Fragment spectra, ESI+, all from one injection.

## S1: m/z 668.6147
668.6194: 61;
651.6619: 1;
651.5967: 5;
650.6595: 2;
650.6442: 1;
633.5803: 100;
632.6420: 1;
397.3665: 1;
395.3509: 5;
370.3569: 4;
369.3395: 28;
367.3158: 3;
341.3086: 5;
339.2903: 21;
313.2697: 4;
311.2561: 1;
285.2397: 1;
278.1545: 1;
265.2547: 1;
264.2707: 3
Ion C41H82NO5+, likely [M+NH4]+ of C41H78O5; structure open. Class: Glycerolipids. Confidence 0.98. Retention time: 8.9 min.
Peaks:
  668.6194: C41H82NO5+ precursor
  651.5967: C41H79O5+ (NH3 lost)
  633.5803: C41H77O4+ (H2O + NH3 lost)
  395.3509: C25H47O3+
  339.2903: C21H39O3+

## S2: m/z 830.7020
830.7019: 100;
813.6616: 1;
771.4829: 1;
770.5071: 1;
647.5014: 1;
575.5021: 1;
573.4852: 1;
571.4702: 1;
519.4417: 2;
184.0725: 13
Lipid: PC O-40:1 (C48H96NO7P, [M+H]+). Retention time: 9.1 min.
Peaks:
  830.7019: C48H97NO7P+ precursor
  647.5014: C36H72O7P+
  184.0725: C5H15NO4P+

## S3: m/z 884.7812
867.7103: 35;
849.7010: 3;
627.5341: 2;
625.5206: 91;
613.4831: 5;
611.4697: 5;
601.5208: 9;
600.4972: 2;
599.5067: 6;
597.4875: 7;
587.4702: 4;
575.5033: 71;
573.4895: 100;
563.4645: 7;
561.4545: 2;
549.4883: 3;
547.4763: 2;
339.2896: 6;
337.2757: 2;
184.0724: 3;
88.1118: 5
Ion C56H102NO6+, likely [M+NH4]+ of C56H98O6; structure open. Class: Glycerolipids. Confidence 0.97. Retention time: 9.5 min.
Peaks:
  625.5206: C41H69O4+
  613.4831: C39H65O5+
  601.5208: C39H69O4+
  599.5067: C39H67O4+
  597.4875: C39H65O4+
  575.5033: C37H67O4+
  573.4895: C37H65O4+
  563.4645: C35H63O5+
  339.2896: C21H39O3+

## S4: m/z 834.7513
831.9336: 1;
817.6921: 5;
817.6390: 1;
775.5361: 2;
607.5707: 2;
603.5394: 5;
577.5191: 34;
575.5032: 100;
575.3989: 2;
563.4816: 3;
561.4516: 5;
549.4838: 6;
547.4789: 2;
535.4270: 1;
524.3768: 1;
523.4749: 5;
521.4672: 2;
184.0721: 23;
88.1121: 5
Ion formula probably C52H100NO6+. Retention time: 9.6 min.
Peaks:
  603.5394: C39H71O4+
  577.5191: C37H69O4+
  575.5032: C37H67O4+
  523.4749: C33H63O4+
  184.0721: C9H12O4+•

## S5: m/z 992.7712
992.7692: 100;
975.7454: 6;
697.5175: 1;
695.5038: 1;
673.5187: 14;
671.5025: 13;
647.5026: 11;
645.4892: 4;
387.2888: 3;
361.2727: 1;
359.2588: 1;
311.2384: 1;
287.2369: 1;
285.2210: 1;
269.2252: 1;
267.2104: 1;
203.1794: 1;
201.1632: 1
triacylglycerol; TG 62:14; C65H98O6; [M+NH4]+. Retention time: 9.7 min.
Peaks:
  992.7692: C65H102NO6+ precursor
  975.7454: C65H99O6+ (NH3 lost)
  697.5175: C47H69O4+
  695.5038: C47H67O4+
  673.5187: C45H69O4+
  671.5025: C45H67O4+
  647.5026: C43H67O4+
  645.4892: C43H65O4+
  387.2888: C25H39O3+
  361.2727: C23H37O3+
  359.2588: C23H35O3+
  287.2369: C20H31O+
  285.2210: C20H29O+
  269.2252: C20H29+
  267.2104: C20H27+
  203.1794: C15H23+
  201.1632: C15H21+

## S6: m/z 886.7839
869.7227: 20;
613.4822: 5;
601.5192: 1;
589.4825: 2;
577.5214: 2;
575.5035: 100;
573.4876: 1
Ion C56H104NO6+, likely [M+NH4]+ of C56H100O6; structure open. Class: Glycerolipids. Confidence 0.99. Retention time: 9.7 min.
Peaks:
  575.5035: C37H67O4+

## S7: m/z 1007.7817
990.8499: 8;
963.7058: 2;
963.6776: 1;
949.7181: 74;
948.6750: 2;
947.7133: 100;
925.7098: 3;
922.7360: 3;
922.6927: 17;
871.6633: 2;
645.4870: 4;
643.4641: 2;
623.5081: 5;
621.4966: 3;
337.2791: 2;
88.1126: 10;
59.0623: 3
Ion formula C65H103N2O6+; adduct and structure open. This ion alone may not settle the call. Confidence 0.96. Retention time: 9.7 min.
Peaks:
  949.7181: C62H95NO6+•
  947.7133: C63H95O6+ (C2H8N2 lost)
  922.6927: C60H92NO6+ (C5H11N lost)
  88.1126: C5H14N+

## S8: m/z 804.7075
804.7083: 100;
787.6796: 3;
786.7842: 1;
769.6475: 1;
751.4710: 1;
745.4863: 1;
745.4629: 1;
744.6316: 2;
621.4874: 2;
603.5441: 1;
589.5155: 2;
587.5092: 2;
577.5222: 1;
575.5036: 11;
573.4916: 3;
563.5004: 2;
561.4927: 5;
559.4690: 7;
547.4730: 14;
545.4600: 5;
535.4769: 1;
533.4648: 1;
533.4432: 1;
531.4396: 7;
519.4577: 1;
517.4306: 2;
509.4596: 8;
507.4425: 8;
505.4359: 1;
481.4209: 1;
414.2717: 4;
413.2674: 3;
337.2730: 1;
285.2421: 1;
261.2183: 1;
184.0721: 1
Ion formula C50H94NO6+; adduct and structure open. Class: Glycerolipids. Confidence 0.96. Retention time: 9.8 min.
Peaks:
  804.7083: C50H94NO6+ precursor
  787.6796: C50H91O6+ (NH3 lost)
  744.6316: C47H84O6+•
  589.5155: C38H69O4+
  577.5222: C37H69O4+
  575.5036: C37H67O4+
  573.4916: C37H65O4+
  563.5004: C36H67O4+
  559.4690: C36H63O4+
  547.4730: C35H63O4+
  545.4600: C35H61O4+
  531.4396: C34H59O4+
  509.4596: C32H61O4+
  507.4425: C32H59O4+
  413.2674: C26H37O4+
  337.2730: C21H37O3+
  285.2421: C17H33O3+

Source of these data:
Organism: Rattus norvegicus
Run details: strain: high capacity runner (HCR); time: 4 week of age; treatment: untrained control; method: RP LC-QTOF; material: plasma; sex: Male
Study: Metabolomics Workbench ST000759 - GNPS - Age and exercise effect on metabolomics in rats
